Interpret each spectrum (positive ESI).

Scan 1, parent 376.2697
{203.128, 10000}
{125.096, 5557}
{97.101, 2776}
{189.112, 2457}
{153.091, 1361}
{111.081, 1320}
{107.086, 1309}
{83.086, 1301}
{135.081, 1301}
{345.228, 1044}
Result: Composition C19H38NO6+; not identified further. Estimated probability 1.00. Retention time: 10.6 min.
Assigned peaks: 83.086 = C6H11+; 97.101 = C7H13+; 107.086 = C8H11+; 111.081 = C7H11O+; 125.096 = C8H13O+; 135.081 = C9H11O+; 153.091 = C9H13O2+; 189.112 = C9H17O4+; 203.128 = C10H19O4+; 345.228 = C18H33O6+

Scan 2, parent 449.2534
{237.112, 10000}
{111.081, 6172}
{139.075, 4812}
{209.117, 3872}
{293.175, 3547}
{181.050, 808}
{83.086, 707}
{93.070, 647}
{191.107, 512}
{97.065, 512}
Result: Composition C25H37O7+; not identified further. Estimated probability 0.97. Retention time: 10.7 min.
Assigned peaks: 83.086 = C6H11+; 93.070 = C7H9+; 97.065 = C6H9O+; 111.081 = C7H11O+; 139.075 = C8H11O2+; 181.050 = C9H9O4+; 191.107 = C12H15O2+; 209.117 = C12H17O3+; 237.112 = C13H17O4+; 293.175 = C17H25O4+

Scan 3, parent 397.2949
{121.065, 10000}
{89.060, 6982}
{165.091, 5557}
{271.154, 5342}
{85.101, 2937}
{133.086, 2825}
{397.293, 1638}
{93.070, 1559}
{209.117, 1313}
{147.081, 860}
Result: Composition C23H41O5+; not identified further. Estimated probability 1.00. Retention time: 10.7 min.
Assigned peaks: 85.101 = C6H13+; 93.070 = C7H9+; 121.065 = C8H9O+; 147.081 = C10H11O+; 165.091 = C10H13O2+; 209.117 = C12H17O3+; 271.154 = C14H23O5+; 397.293 = precursor

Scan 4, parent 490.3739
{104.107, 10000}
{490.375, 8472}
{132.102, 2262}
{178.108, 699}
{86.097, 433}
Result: Composition C26H52NO7+; not identified further. Estimated probability 0.99. Retention time: 10.8 min.
Assigned peaks: 86.097 = C5H12N+; 104.107 = C5H14NO+; 132.102 = C6H14NO2+; 178.108 = C7H16NO4+; 490.375 = precursor

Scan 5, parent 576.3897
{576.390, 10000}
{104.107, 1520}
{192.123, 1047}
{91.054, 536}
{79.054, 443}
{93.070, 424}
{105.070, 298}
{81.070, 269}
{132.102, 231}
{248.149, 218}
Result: Composition C33H54NO7+; not identified further. Estimated probability 0.99. Retention time: 10.8 min.
Assigned peaks: 79.054 = C6H7+; 81.070 = C6H9+; 91.054 = C7H7+; 93.070 = C7H9+; 104.107 = C5H14NO+; 105.070 = C8H9+; 132.102 = C6H14NO2+; 192.123 = C8H18NO4+; 248.149 = C11H22NO5+; 576.390 = precursor

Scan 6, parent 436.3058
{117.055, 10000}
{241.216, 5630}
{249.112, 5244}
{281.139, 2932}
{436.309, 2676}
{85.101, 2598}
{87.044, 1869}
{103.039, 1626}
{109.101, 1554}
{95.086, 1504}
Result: Composition C25H42NO5+; not identified further. Estimated probability 0.97. Retention time: 11.1 min.
Assigned peaks: 85.101 = C6H13+; 87.044 = C4H7O2+; 95.086 = C7H11+; 103.039 = C4H7O3+; 109.101 = C8H13+; 117.055 = C5H9O3+; 241.216 = C15H29O2+; 249.112 = C14H17O4+; 281.139 = C15H21O5+; 436.309 = precursor

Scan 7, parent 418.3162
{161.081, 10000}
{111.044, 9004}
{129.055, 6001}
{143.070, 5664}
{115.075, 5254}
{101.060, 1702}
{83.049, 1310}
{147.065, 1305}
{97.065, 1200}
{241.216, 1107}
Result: Ion C22H44NO6+, likely [M+NH4]+ of C22H40O6; structure open. Likely class: Fatty Acyls. Estimated probability 1.00. Retention time: 11.1 min.
Assigned peaks: 83.049 = C5H7O+; 97.065 = C6H9O+; 101.060 = C5H9O2+; 111.044 = C6H7O2+; 115.075 = C6H11O2+; 129.055 = C6H9O3+; 143.070 = C7H11O3+; 147.065 = C6H11O4+; 161.081 = C7H13O4+; 241.216 = C15H29O2+

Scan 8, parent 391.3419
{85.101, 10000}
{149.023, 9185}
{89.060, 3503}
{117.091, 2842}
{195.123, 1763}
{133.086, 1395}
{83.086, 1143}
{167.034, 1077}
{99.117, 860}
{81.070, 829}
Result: Ion C22H47O5+, likely [M+H]+ of C22H46O5; structure open. Likely class: Organooxygen compounds. Estimated probability 0.95. Retention time: 11.3 min.
Assigned peaks: 81.070 = C6H9+; 83.086 = C6H11+; 85.101 = C6H13+; 99.117 = C7H15+; 117.091 = C6H13O2+; 195.123 = C8H19O5+
Structure candidates for C22H46O5 [M+H]+, most likely first: 2-[2-[2-(2-tetradecoxyethoxy)ethoxy]ethoxy]ethanol, CCCCCCCCCCCCCCOCCOCCOCCOCCO, p=0.08; CCCCCCCCCCOCC(C)OCC(C)OCC(C)OCC(C)O, p=0.04; other, p=0.88

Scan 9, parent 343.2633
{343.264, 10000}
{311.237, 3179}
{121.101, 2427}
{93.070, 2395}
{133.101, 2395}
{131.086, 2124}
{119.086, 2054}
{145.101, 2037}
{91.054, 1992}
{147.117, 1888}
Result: Composition C23H35O2+; not identified further. Likely class: Fatty Acyls. Estimated probability 1.00. Retention time: 11.4 min.
Assigned peaks: 91.054 = C7H7+; 93.070 = C7H9+; 119.086 = C9H11+; 121.101 = C9H13+; 131.086 = C10H11+; 133.101 = C10H13+; 145.101 = C11H13+; 147.117 = C11H15+; 311.237 = C22H31O+; 343.264 = precursor

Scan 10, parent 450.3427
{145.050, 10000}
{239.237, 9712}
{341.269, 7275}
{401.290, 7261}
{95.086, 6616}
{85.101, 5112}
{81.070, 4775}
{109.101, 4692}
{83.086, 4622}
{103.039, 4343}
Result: Ion C23H48NO7+, likely [M+NH4]+ of C23H44O7; structure open. Estimated probability 0.99. Retention time: 11.4 min.
Assigned peaks: 81.070 = C6H9+; 83.086 = C6H11+; 85.101 = C6H13+; 95.086 = C7H11+; 103.039 = C4H7O3+; 109.101 = C8H13+; 145.050 = C6H9O4+; 239.237 = C16H31O+; 341.269 = C20H37O4+; 401.290 = C22H41O6+

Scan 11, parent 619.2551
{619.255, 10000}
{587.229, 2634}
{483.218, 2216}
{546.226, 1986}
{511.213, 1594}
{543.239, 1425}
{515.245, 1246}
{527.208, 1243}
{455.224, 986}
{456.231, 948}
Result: Ion C36H35N4O6+, likely [M+H]+ of C36H34N4O6; structure open. Likely class: Tetrapyrroles and derivatives. Estimated probability 0.96. Retention time: 11.4 min.
Assigned peaks: 455.224 = C31H27N4+; 483.218 = C32H27N4O+; 527.208 = C33H27N4O3+; 543.239 = C34H31N4O3+; 546.226 = C33H30N4O4+•; 587.229 = C35H31N4O5+; 619.255 = precursor

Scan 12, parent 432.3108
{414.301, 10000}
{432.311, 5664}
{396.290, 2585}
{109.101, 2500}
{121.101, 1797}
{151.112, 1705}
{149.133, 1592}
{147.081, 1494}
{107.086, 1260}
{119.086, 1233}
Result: Composition C26H42NO4+; not identified further. Estimated probability 1.00. Retention time: 11.4 min.
Assigned peaks: 107.086 = C8H11+; 109.101 = C8H13+; 119.086 = C9H11+; 121.101 = C9H13+; 147.081 = C10H11O+; 149.133 = C11H17+; 151.112 = C10H15O+; 396.290 = C26H38NO2+; 414.301 = C26H40NO3+; 432.311 = precursor

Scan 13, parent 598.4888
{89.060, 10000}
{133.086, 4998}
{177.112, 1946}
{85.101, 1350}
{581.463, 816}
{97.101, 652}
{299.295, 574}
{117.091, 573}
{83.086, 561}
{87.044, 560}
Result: Composition C31H68NO9+; not identified further. Estimated probability 1.00. Retention time: 11.6 min.
Assigned peaks: 83.086 = C6H11+; 85.101 = C6H13+; 87.044 = C4H7O2+; 97.101 = C7H13+; 117.091 = C6H13O2+; 299.295 = C19H39O2+; 581.463 = C31H65O9+

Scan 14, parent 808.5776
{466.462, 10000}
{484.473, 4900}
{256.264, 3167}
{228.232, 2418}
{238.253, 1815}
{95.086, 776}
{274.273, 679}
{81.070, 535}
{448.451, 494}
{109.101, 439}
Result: Ion C42H82NO13+, likely [M+H]+ of C42H81NO13; structure open. Likely class: Sphingolipids. Estimated probability 0.99. Retention time: 11.7 min.
Assigned peaks: 81.070 = C6H9+; 95.086 = C7H11+; 109.101 = C8H13+; 228.232 = C14H30NO+; 238.253 = C16H32N+; 256.264 = C16H34NO+; 448.451 = C30H58NO+; 466.462 = C30H60NO2+; 484.473 = C30H62NO3+

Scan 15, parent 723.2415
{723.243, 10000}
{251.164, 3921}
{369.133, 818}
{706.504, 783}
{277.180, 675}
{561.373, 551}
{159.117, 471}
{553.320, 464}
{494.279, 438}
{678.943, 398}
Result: Unassigned. Retention time: 12.7 min.

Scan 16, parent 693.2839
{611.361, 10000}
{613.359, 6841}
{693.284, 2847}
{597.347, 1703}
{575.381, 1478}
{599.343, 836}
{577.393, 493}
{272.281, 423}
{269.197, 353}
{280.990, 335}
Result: Unassigned. Retention time: 12.9 min.

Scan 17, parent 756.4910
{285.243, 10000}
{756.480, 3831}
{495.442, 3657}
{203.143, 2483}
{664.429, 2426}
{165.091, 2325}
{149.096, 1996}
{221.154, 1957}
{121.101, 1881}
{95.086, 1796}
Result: Ion formula probably C37H74NO12S+. Likely class: Glycerolipids. Estimated probability 0.88. Retention time: 12.9 min.
Assigned peaks: 95.086 = C7H11+; 121.101 = C9H13+; 149.096 = C10H13O+; 165.091 = C10H13O2+; 203.143 = C14H19O+; 221.154 = C14H21O2+; 285.243 = C17H33O3+; 495.442 = C31H59O4+; 664.429 = C33H62NO12+

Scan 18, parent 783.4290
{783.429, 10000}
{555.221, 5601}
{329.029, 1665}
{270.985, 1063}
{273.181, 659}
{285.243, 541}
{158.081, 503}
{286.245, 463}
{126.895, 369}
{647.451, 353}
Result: Not annotated. Retention time: 13.0 min.

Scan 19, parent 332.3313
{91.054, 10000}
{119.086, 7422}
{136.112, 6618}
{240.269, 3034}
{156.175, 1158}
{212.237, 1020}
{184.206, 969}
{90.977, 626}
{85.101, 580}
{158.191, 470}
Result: Unknown. Retention time: 13.1 min.

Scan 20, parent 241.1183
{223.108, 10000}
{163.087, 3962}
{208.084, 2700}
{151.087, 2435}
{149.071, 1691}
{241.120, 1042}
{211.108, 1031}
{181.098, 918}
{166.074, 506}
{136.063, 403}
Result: Ion C11H17N2O4+, likely [M+H]+ of C11H16N2O4; structure open. Estimated probability 0.99. Retention time: 13.4 min.
Assigned peaks: 149.071 = C8H9N2O+; 151.087 = C8H11N2O+; 163.087 = C9H11N2O+; 181.098 = C9H13N2O2+; 208.084 = C10H12N2O3+•; 211.108 = C10H15N2O3+; 223.108 = C11H15N2O3+; 241.120 = precursor

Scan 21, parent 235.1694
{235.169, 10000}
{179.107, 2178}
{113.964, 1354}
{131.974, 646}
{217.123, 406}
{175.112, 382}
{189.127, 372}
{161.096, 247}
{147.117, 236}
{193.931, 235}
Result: Composition C15H23O2+; not identified further. Estimated probability 0.99. Retention time: 13.5 min.
Assigned peaks: 147.117 = C11H15+; 161.096 = C11H13O+; 175.112 = C12H15O+; 179.107 = C11H15O2+; 189.127 = C13H17O+; 235.169 = precursor
Structure candidates for C15H22O2 [M+H]+, most likely first: Petasol, C=C(C)C1CC2(C)C(=CC1=O)CCC(O)C2C, p=0.21; Acremeremophilane G, C=C(C)C1CC2(C)C(=CC1=O)CC(O)CC2C, p=0.05; Hydroxyisopatchoulenone, C=C(C)C1CCC(C)C2CC(=O)C(C)=C2C1O, p=0.04; other, p=0.70

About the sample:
Source given for the study: environmental samples
Instrument: Q Exactive
Study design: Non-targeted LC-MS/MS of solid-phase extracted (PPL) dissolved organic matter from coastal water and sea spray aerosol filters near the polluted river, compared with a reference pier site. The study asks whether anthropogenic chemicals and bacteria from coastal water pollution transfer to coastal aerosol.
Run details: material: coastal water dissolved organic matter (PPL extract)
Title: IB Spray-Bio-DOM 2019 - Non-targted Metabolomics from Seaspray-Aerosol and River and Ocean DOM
